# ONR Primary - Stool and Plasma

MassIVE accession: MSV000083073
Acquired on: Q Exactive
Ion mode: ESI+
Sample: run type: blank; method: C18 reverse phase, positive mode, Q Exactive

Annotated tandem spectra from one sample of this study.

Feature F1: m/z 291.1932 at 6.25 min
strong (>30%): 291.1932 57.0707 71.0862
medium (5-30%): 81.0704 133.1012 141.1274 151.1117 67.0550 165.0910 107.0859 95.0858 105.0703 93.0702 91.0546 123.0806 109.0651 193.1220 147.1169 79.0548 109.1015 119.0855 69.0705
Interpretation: The ion is C16H28NaO3+. This ion alone may not settle the call. Estimated probability 0.91.
Peaks:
291.1932: precursor
193.1220: C12H17O2+ (C4H11NaO lost)
165.0910: C10H13O2+
151.1117: C10H15O+
147.1169: C11H15+
141.1274: C9H17O+
133.1012: C10H13+
123.0806: C8H11O+
119.0855: C9H11+
109.1015: C8H13+
109.0651: C7H9O+
107.0859: C8H11+
105.0703: C8H9+
95.0858: C7H11+
93.0702: C7H9+
91.0546: C7H7+
81.0704: C6H9+
79.0548: C6H7+
71.0862: C5H11+
69.0705: C5H9+
67.0550: C5H7+
57.0707: C4H9+

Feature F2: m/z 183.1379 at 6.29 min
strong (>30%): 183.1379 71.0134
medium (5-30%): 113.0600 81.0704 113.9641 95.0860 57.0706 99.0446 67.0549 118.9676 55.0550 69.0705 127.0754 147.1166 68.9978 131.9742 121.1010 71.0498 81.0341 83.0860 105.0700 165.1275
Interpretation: Ion C11H19O2+, likely [M+H]+ of C11H18O2; structure open. Estimated probability 0.92.
Possible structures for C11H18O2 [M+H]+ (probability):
2-hexyl-2,3-dihydropyran-4-one, CCCCCCC1CC(=O)C=CO1 18%
4-hexyl-3-hydroxycyclopent-2-en-1-one, CCCCCCC1CC(=O)C=C1O 4%
3-methyl-2-pentyl-2,3-dihydropyran-4-one, CCCCCC1OC=CC(=O)C1C 4%
2-methyl-2-pentyl-3H-pyran-4-one, CCCCCC1(C)CC(=O)C=CO1 4%
not listed 70%
Peaks:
183.1379: precursor
165.1275: C11H17O+ (H2O lost)
147.1166: C11H15+ (2 H2O lost)
127.0754: C7H11O2+ (C4H8 lost)
121.1010: C9H13+ (C2H6O2 lost)
113.0600: C6H9O2+ (C5H10 lost)
105.0700: C8H9+ (C3H10O2 lost)
99.0446: C5H7O2+ (C6H12 lost)
95.0860: C7H11+ (C4H8O2 lost)
83.0860: C6H11+
81.0704: C6H9+
81.0341: C5H5O+
71.0498: C4H7O+
71.0134: C3H3O2+
69.0705: C5H9+
68.9978: C3HO2+
67.0549: C5H7+
57.0706: C4H9+
55.0550: C4H7+

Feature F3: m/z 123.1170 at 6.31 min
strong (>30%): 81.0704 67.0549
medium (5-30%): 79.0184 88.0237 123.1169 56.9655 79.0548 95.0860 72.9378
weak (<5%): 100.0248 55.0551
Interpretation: The ion is C9H15+. Estimated probability 1.00.
Peaks:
123.1169: precursor
95.0860: C7H11+ (C2H4 lost)
81.0704: C6H9+ (C3H6 lost)
79.0548: C6H7+ (C3H8 lost)
67.0549: C5H7+ (C4H8 lost)

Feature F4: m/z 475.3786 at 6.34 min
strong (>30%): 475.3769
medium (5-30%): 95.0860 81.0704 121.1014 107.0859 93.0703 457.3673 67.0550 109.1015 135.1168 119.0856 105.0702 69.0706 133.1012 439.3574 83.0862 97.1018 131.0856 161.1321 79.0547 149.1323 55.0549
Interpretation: The ion is C30H51O4+. Estimated probability 0.99.
Peaks:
475.3769: precursor
457.3673: C30H49O3+ (H2O lost)
439.3574: C30H47O2+ (2 H2O lost)
161.1321: C12H17+
149.1323: C11H17+
135.1168: C10H15+
133.1012: C10H13+
131.0856: C10H11+
121.1014: C9H13+
119.0856: C9H11+
109.1015: C8H13+
107.0859: C8H11+
105.0702: C8H9+
97.1018: C7H13+
95.0860: C7H11+
93.0703: C7H9+
83.0862: C6H11+
81.0704: C6H9+
79.0547: C6H7+
69.0706: C5H9+
67.0550: C5H7+
55.0549: C4H7+

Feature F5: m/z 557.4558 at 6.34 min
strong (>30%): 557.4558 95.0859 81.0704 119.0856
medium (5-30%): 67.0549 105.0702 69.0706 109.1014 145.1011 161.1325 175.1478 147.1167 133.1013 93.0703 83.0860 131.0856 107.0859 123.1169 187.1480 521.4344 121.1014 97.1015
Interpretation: The ion is C36H61O4+. Estimated probability 1.00.
Peaks:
557.4558: precursor
187.1480: C14H19+
175.1478: C13H19+
161.1325: C12H17+
147.1167: C11H15+
145.1011: C11H13+
133.1013: C10H13+
131.0856: C10H11+
123.1169: C9H15+
121.1014: C9H13+
119.0856: C9H11+
109.1014: C8H13+
107.0859: C8H11+
105.0702: C8H9+
97.1015: C7H13+
95.0859: C7H11+
93.0703: C7H9+
83.0860: C6H11+
81.0704: C6H9+
69.0706: C5H9+
67.0549: C5H7+

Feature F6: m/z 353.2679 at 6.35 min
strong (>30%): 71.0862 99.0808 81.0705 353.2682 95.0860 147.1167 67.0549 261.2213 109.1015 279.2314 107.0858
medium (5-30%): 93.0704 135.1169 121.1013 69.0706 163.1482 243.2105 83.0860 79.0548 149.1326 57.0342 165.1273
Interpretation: The ion is C21H37O4+. Estimated probability 1.00.
Peaks:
353.2682: precursor
261.2213: C18H29O+ (C3H8O3 lost)
243.2105: C18H27+
165.1273: C11H17O+
163.1482: C12H19+
149.1326: C11H17+
147.1167: C11H15+
135.1169: C10H15+
121.1013: C9H13+
109.1015: C8H13+
107.0858: C8H11+
99.0808: C6H11O+
95.0860: C7H11+
93.0704: C7H9+
83.0860: C6H11+
81.0705: C6H9+
79.0548: C6H7+
71.0862: C5H11+
69.0706: C5H9+
67.0549: C5H7+
57.0342: C3H5O+

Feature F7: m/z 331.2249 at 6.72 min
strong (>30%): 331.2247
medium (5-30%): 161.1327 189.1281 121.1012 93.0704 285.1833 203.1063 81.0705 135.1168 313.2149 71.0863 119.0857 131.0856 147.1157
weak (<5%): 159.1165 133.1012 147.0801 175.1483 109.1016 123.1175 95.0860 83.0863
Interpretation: Ion formula probably C19H32NaO3+. This ion alone may not settle the call. Estimated probability 0.61.
Peaks:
331.2247: precursor
313.2149: C19H30NaO2+ (H2O lost)
285.1833: C17H26NaO2+ (C2H6O lost)
189.1281: C13H17O+
175.1483: C13H19+
161.1327: C12H17+
159.1165: C12H15+
147.0801: C10H11O+
135.1168: C10H15+
133.1012: C10H13+
131.0856: C10H11+
123.1175: C9H15+
121.1012: C9H13+
119.0857: C9H11+
109.1016: C8H13+
95.0860: C7H11+
93.0704: C7H9+
83.0863: C6H11+
81.0705: C6H9+
71.0863: C5H11+

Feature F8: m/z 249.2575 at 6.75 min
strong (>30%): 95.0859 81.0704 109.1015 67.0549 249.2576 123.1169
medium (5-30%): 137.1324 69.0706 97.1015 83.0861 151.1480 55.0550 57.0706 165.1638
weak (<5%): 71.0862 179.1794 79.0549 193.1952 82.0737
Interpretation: The ion is C18H33+. Estimated probability 1.00.
Peaks:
249.2576: precursor
193.1952: C14H25+ (C4H8 lost)
179.1794: C13H23+ (C5H10 lost)
165.1638: C12H21+ (C6H12 lost)
151.1480: C11H19+ (C7H14 lost)
137.1324: C10H17+
123.1169: C9H15+
109.1015: C8H13+
97.1015: C7H13+
95.0859: C7H11+
83.0861: C6H11+
81.0704: C6H9+
79.0549: C6H7+
71.0862: C5H11+
69.0706: C5H9+
67.0549: C5H7+
57.0706: C4H9+
55.0550: C4H7+

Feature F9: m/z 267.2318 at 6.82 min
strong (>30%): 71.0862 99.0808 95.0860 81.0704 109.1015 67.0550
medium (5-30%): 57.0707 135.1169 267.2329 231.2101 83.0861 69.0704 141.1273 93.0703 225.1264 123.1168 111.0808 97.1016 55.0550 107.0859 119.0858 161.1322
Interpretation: The ion is C17H31O2+. Estimated probability 1.00.
Possible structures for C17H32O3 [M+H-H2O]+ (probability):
10-oxoheptadecanoic acid, CCCCCCCC(=O)CCCCCCCCC(=O)O (in silico) 13%
13-oxoheptadecanoic acid, CCCCC(=O)CCCCCCCCCCCC(=O)O 4%
not listed 83%
Peaks:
267.2329: precursor
141.1273: C9H17O+
135.1169: C10H15+
123.1168: C9H15+
119.0858: C9H11+
111.0808: C7H11O+
109.1015: C8H13+
107.0859: C8H11+
99.0808: C6H11O+
97.1016: C7H13+
95.0860: C7H11+
93.0703: C7H9+
83.0861: C6H11+
81.0704: C6H9+
71.0862: C5H11+
69.0704: C5H9+
67.0550: C5H7+
57.0707: C4H9+
55.0550: C4H7+

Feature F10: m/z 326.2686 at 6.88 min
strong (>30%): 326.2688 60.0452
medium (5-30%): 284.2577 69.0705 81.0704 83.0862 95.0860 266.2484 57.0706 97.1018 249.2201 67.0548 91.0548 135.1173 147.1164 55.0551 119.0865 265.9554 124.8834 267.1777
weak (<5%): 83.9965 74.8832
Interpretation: The ion is C19H36NO3+. Estimated probability 0.99.
Peaks:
326.2688: precursor
266.2484: C17H32NO+ (C2H4O2 lost)
147.1164: C11H15+
135.1173: C10H15+
119.0865: C9H11+
97.1018: C7H13+
95.0860: C7H11+
91.0548: C7H7+
83.0862: C6H11+
81.0704: C6H9+
69.0705: C5H9+
67.0548: C5H7+
60.0452: C2H6NO+
57.0706: C4H9+
55.0551: C4H7+

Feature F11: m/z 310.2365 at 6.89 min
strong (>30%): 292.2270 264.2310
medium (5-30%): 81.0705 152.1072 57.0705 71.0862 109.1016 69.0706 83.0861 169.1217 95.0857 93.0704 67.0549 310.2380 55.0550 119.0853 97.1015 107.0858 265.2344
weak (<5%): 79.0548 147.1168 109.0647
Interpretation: The ion is C18H32NO3+. Estimated probability 0.98.
Peaks:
310.2380: precursor
292.2270: C18H30NO2+ (H2O lost)
169.1217: C10H17O2+
152.1072: C9H14NO+
147.1168: C11H15+
119.0853: C9H11+
109.1016: C8H13+
109.0647: C7H9O+
107.0858: C8H11+
97.1015: C7H13+
95.0857: C7H11+
93.0704: C7H9+
83.0861: C6H11+
81.0705: C6H9+
79.0548: C6H7+
71.0862: C5H11+
69.0706: C5H9+
67.0549: C5H7+
57.0705: C4H9+
55.0550: C4H7+

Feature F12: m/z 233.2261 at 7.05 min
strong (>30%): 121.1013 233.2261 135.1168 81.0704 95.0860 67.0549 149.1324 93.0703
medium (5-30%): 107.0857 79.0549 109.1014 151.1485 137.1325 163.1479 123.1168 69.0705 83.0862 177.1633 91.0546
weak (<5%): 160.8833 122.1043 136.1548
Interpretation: The ion is C17H29+. Estimated probability 1.00.
Possible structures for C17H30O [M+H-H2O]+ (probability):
heptadeca-7,9,12-trien-6-ol, CCCCC=CCC=CC=CC(O)CCCCC 11%
C=CCCCCCC(O)C=CC=CCCCCC (in silico) 4%
not listed 85%
Peaks:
233.2261: precursor
177.1633: C13H21+ (C4H8 lost)
163.1479: C12H19+ (C5H10 lost)
151.1485: C11H19+ (C6H10 lost)
149.1324: C11H17+ (C6H12 lost)
137.1325: C10H17+ (C7H12 lost)
135.1168: C10H15+ (C7H14 lost)
123.1168: C9H15+
121.1013: C9H13+
109.1014: C8H13+
107.0857: C8H11+
95.0860: C7H11+
93.0703: C7H9+
91.0546: C7H7+
83.0862: C6H11+
81.0704: C6H9+
79.0549: C6H7+
69.0705: C5H9+
67.0549: C5H7+
